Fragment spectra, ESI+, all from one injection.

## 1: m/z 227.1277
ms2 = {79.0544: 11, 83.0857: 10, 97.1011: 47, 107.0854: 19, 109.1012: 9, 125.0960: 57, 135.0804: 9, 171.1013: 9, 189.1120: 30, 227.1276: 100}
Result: Composition C12H19O4+; not identified further. Confidence 1.00. tR 234 s.
Assigned peaks: 79.0544 = C6H7+ (C6H12O4 lost) | 83.0857 = C6H11+ (C6H8O4 lost) | 97.1011 = C7H13+ (C5H6O4 lost) | 107.0854 = C8H11+ (C4H8O4 lost) | 109.1012 = C8H13+ (C4H6O4 lost) | 171.1013 = C9H15O3+ (C3H4O lost) | 189.1120 = C9H17O4+ (C3H2 lost) | 227.1276 = C12H19O4+ precursor

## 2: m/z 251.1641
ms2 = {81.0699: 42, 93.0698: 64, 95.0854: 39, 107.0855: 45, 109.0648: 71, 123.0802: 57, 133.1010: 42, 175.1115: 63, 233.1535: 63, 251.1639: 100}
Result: Ion C15H23O3+, likely [M+H]+ of C15H22O3; structure open. Confidence 0.79. tR 243 s.
Assigned peaks: 81.0699 = C6H9+ (C9H14O3 lost) | 93.0698 = C7H9+ (C8H14O3 lost) | 95.0854 = C7H11+ (C8H12O3 lost) | 107.0855 = C8H11+ (C7H12O3 lost) | 109.0648 = C7H9O+ (C8H14O2 lost) | 133.1010 = C10H13+ (C5H10O3 lost) | 175.1115 = C12H15O+ (C3H8O2 lost) | 233.1535 = C15H21O2+ (H2O lost) | 251.1639 = C15H23O3+ precursor

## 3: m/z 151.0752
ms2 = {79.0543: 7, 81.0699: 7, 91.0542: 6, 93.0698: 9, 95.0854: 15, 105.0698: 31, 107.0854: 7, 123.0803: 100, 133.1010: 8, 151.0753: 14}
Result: Composition C9H11O2+; not identified further. Confidence 1.00. tR 246 s.
Assigned peaks: 79.0543 = C6H7+ (C3H4O2 lost) | 81.0699 = C6H9+ (C3H2O2 lost) | 91.0542 = C7H7+ (C2H4O2 lost) | 93.0698 = C7H9+ (C2H2O2 lost) | 95.0854 = C7H11+ (C2O2 lost) | 105.0698 = C8H9+ (CH2O2 lost) | 107.0854 = C8H11+ (CO2 lost) | 151.0753 = C9H11O2+ precursor

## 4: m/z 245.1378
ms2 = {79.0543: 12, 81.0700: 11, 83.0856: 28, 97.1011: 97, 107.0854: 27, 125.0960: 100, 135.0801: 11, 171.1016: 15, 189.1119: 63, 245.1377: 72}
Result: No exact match. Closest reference: Diethyl 2-methyl-3-oxosuccinate, CCOC(=O)C(=O)C(C)C(=O)OCC ([M+H]+ 203.0914), shifted by +42.0470 (+C3H6). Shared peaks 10, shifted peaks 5. Ion C12H21O5+, neutral C12H20O5. The formula is firmer than the structure. tR 235 s.
Assigned peaks: 79.0543 = C6H7+ (C6H14O5 lost) | 81.0700 = C6H9+ (C6H12O5 lost) | 83.0856 = C6H11+ (C6H10O5 lost) | 97.1011 = C7H13+ (C5H8O5 lost) | 107.0854 = C8H11+ (C4H10O5 lost) | 171.1016 = C9H15O3+ (C3H6O2 lost) | 189.1119 = C9H17O4+ (C3H4O lost) | 245.1377 = C12H21O5+ precursor

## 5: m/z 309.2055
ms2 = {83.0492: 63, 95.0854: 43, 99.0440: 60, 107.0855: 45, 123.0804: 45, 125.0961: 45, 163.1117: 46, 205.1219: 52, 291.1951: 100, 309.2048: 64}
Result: Composition C18H29O4+; not identified further. Confidence 0.99. tR 233 s.
Assigned peaks: 83.0492 = C5H7O+ | 95.0854 = C7H11+ | 99.0440 = C5H7O2+ | 107.0855 = C8H11+ | 163.1117 = C11H15O+ (C7H14O3 lost) | 205.1219 = C13H17O2+ (C5H12O2 lost) | 291.1951 = C18H27O3+ (H2O lost) | 309.2048 = C18H29O4+ precursor

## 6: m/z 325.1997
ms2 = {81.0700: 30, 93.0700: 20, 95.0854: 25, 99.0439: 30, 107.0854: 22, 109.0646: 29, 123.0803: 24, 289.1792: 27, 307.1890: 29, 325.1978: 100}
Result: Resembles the [M+H-H2O]+ spectrum of FA 18:3;O2 (m/z 293.2111); the precursor differs by +O2. (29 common, 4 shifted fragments) That gives C18H29O5+. The link is tentative. tR 232 s.
Assigned peaks: 81.0700 = C6H9+ | 93.0700 = C7H9+ | 95.0854 = C7H11+ | 99.0439 = C5H7O2+ | 107.0854 = C8H11+ | 109.0646 = C7H9O+ | 307.1890 = C18H27O4+ (H2O lost) | 325.1978 = C18H29O5+ precursor

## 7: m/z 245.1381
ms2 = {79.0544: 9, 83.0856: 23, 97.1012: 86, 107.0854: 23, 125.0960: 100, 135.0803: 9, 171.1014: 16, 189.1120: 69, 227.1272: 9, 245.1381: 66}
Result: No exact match. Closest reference: Diethyl 2-methyl-3-oxosuccinate, CCOC(=O)C(=O)C(C)C(=O)OCC ([M+H]+ 203.0914), shifted by +42.0470 (+C3H6). 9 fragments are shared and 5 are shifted. Formula C12H20O5, [M+H]+. Treat the relationship as a lead only. tR 241 s.
Assigned peaks: 79.0544 = C6H7+ (C6H14O5 lost) | 83.0856 = C6H11+ (C6H10O5 lost) | 97.1012 = C7H13+ (C5H8O5 lost) | 107.0854 = C8H11+ (C4H10O5 lost) | 171.1014 = C9H15O3+ (C3H6O2 lost) | 189.1120 = C9H17O4+ (C3H4O lost) | 245.1381 = C12H21O5+ precursor

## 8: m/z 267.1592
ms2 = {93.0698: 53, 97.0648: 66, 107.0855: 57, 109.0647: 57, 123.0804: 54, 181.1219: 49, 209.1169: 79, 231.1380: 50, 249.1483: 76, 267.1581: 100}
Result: Composition C15H23O4+; not identified further. Confidence 1.00. tR 230 s.
Assigned peaks: 93.0698 = C7H9+ (C8H14O4 lost) | 97.0648 = C6H9O+ (C9H14O3 lost) | 107.0855 = C8H11+ (C7H12O4 lost) | 109.0647 = C7H9O+ (C8H14O3 lost) | 181.1219 = C11H17O2+ (C4H6O2 lost) | 209.1169 = C12H17O3+ (C3H6O lost) | 231.1380 = C15H19O2+ (2 H2O lost) | 249.1483 = C15H21O3+ (H2O lost) | 267.1581 = C15H23O4+ precursor

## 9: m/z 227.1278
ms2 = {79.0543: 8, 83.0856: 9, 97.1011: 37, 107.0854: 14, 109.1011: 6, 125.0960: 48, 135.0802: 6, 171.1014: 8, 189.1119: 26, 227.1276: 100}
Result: Composition C12H19O4+; not identified further. Confidence 1.00. tR 240 s.
Assigned peaks: 79.0543 = C6H7+ (C6H12O4 lost) | 83.0856 = C6H11+ (C6H8O4 lost) | 97.1011 = C7H13+ (C5H6O4 lost) | 107.0854 = C8H11+ (C4H8O4 lost) | 109.1011 = C8H13+ (C4H6O4 lost) | 171.1014 = C9H15O3+ (C3H4O lost) | 189.1119 = C9H17O4+ (C3H2 lost) | 227.1276 = C12H19O4+ precursor

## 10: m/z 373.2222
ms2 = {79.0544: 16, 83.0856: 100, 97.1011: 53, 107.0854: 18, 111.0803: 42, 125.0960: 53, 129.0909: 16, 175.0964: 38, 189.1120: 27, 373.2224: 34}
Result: Tentative composition C19H33O7+. Confidence 0.88. tR 234 s.
Assigned peaks: 79.0544 = C6H7+ | 83.0856 = C6H11+ | 97.1011 = C7H13+ | 107.0854 = C8H11+ | 111.0803 = C7H11O+ | 129.0909 = C7H13O2+ | 175.0964 = C8H15O4+ (C11H18O3 lost) | 189.1120 = C9H17O4+ (C10H16O3 lost) | 373.2224 = C19H33O7+ precursor

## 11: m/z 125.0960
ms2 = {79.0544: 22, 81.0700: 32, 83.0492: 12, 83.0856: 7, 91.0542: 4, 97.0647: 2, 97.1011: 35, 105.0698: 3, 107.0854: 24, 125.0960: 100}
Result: Composition C8H13O+; not identified further. Confidence 1.00. tR 238 s.
Assigned peaks: 79.0544 = C6H7+ (C2H6O lost) | 81.0700 = C6H9+ (C2H4O lost) | 83.0492 = C5H7O+ (C3H6 lost) | 83.0856 = C6H11+ (C2H2O lost) | 91.0542 = C7H7+ (CH6O lost) | 97.0647 = C6H9O+ (C2H4 lost) | 97.1011 = C7H13+ (CO lost) | 107.0854 = C8H11+ (H2O lost)

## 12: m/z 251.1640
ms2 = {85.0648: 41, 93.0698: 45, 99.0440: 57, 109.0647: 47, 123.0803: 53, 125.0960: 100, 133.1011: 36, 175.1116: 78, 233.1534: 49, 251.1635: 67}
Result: Ion C15H23O3+, likely [M+H]+ of C15H22O3; structure open. Confidence 0.79. tR 237 s.
Assigned peaks: 85.0648 = C5H9O+ (C10H14O2 lost) | 93.0698 = C7H9+ (C8H14O3 lost) | 99.0440 = C5H7O2+ (C10H16O lost) | 109.0647 = C7H9O+ (C8H14O2 lost) | 133.1011 = C10H13+ (C5H10O3 lost) | 175.1116 = C12H15O+ (C3H8O2 lost) | 233.1534 = C15H21O2+ (H2O lost) | 251.1635 = C15H23O3+ precursor

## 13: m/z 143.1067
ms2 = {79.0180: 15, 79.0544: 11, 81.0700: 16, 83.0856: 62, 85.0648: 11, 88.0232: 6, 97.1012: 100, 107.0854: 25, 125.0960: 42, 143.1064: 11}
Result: Composition C8H15O2+; not identified further. Confidence 1.00. tR 238 s.
Assigned peaks: 79.0544 = C6H7+ (C2H8O2 lost) | 81.0700 = C6H9+ (C2H6O2 lost) | 83.0856 = C6H11+ (C2H4O2 lost) | 85.0648 = C5H9O+ (C3H6O lost) | 97.1012 = C7H13+ (CH2O2 lost) | 107.0854 = C8H11+ (2 H2O lost) | 143.1064 = C8H15O2+ precursor

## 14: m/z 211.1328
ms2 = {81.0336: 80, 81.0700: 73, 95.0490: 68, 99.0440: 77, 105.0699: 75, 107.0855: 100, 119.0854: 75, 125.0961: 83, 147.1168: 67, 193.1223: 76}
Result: Ion C12H19O3+, likely [M+H]+ of C12H18O3; structure open. Confidence 0.79. tR 230 s.
Assigned peaks: 81.0336 = C5H5O+ (C7H14O2 lost) | 81.0700 = C6H9+ (C6H10O3 lost) | 95.0490 = C6H7O+ (C6H12O2 lost) | 99.0440 = C5H7O2+ (C7H12O lost) | 105.0699 = C8H9+ (C4H10O3 lost) | 107.0855 = C8H11+ (C4H8O3 lost) | 119.0854 = C9H11+ (C3H8O3 lost) | 147.1168 = C11H15+ (CH2O2 + H2O lost) | 193.1223 = C12H17O2+ (H2O lost)

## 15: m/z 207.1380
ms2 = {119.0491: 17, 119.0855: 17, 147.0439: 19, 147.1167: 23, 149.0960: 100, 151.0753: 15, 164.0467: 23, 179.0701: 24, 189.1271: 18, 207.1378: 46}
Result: Composition C13H19O2+; not identified further. Confidence 1.00. tR 228 s.
Assigned peaks: 119.0491 = C8H7O+ (C5H12O lost) | 119.0855 = C9H11+ (C4H8O2 lost) | 147.1167 = C11H15+ (C2H4O2 lost) | 149.0960 = C10H13O+ (C3H6O lost) | 151.0753 = C9H11O2+ (C4H8 lost) | 189.1271 = C13H17O+ (H2O lost) | 207.1378 = C13H19O2+ precursor
Possible structures for C13H18O2 [M+H]+ (probability): 3,5,5-trimethyl-4-[(E)-3-oxobut-1-enyl]cyclohex-3-en-1-one, CC(=O)C=CC1=C(C)CC(=O)CC1(C)C: 6% | 4-Oxo-b-ionone, CC(=O)C=CC1=C(C)C(=O)CCC1(C)C: 4% | CC1=CCC2(O1)C(C)=CC(=O)CC2(C)C: 4% | none of these: 86%

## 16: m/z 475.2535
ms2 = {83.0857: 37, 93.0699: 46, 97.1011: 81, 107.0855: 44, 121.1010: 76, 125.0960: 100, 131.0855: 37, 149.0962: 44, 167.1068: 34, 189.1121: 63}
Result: Unknown. tR 232 s.

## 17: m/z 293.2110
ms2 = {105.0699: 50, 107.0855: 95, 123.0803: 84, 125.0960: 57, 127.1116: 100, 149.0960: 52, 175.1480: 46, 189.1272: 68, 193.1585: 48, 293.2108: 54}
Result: Composition C18H29O3+; not identified further. Confidence 1.00. tR 228 s.
Assigned peaks: 105.0699 = C8H9+ (C10H20O3 lost) | 107.0855 = C8H11+ (C10H18O3 lost) | 127.1116 = C8H15O+ (C10H14O2 lost) | 149.0960 = C10H13O+ (C8H16O2 lost) | 175.1480 = C13H19+ (C5H10O3 lost) | 189.1272 = C13H17O+ (C5H12O2 lost) | 193.1585 = C13H21O+ (C5H8O2 lost) | 293.2108 = C18H29O3+ precursor

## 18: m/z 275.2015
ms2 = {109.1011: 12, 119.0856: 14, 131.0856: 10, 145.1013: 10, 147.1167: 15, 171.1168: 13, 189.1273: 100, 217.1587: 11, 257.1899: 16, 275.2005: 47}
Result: Composition C18H27O2+; not identified further. Confidence 1.00. tR 230 s.
Assigned peaks: 109.1011 = C8H13+ (C10H14O2 lost) | 119.0856 = C9H11+ (C9H16O2 lost) | 131.0856 = C10H11+ (C8H16O2 lost) | 145.1013 = C11H13+ (C7H14O2 lost) | 147.1167 = C11H15+ (C7H12O2 lost) | 171.1168 = C13H15+ (C5H12O2 lost) | 189.1273 = C13H17O+ (C5H10O lost) | 217.1587 = C15H21O+ (C3H6O lost) | 257.1899 = C18H25O+ (H2O lost) | 275.2005 = C18H27O2+ precursor

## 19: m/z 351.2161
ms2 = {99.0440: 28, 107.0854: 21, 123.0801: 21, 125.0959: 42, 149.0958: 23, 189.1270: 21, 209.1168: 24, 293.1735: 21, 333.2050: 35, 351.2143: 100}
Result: Composition C20H31O5+; not identified further. Confidence 1.00. tR 246 s.
Assigned peaks: 99.0440 = C5H7O2+ | 107.0854 = C8H11+ | 149.0958 = C10H13O+ | 189.1270 = C13H17O+ (C7H14O4 lost) | 209.1168 = C12H17O3+ (C8H14O2 lost) | 293.1735 = C17H25O4+ (C3H6O lost) | 333.2050 = C20H29O4+ (H2O lost) | 351.2143 = C20H31O5+ precursor

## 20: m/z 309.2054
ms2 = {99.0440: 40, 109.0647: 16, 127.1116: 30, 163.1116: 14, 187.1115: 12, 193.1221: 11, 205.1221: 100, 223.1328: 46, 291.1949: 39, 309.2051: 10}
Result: Composition C18H29O4+; not identified further. Confidence 0.99. tR 242 s.
Assigned peaks: 99.0440 = C5H7O2+ | 109.0647 = C7H9O+ | 127.1116 = C8H15O+ (C10H14O3 lost) | 163.1116 = C11H15O+ (C7H14O3 lost) | 193.1221 = C12H17O2+ (C6H12O2 lost) | 205.1221 = C13H17O2+ (C5H12O2 lost) | 223.1328 = C13H19O3+ (C5H10O lost) | 291.1949 = C18H27O3+ (H2O lost) | 309.2051 = C18H29O4+ precursor

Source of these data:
Study organism: Homo sapiens
Instrument: Q Exactive
Study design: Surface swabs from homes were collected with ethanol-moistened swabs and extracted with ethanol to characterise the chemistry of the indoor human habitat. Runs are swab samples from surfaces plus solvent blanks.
Setting: house
Extract: ethanol
Material: surface swab
Title: Homechem LCMS data
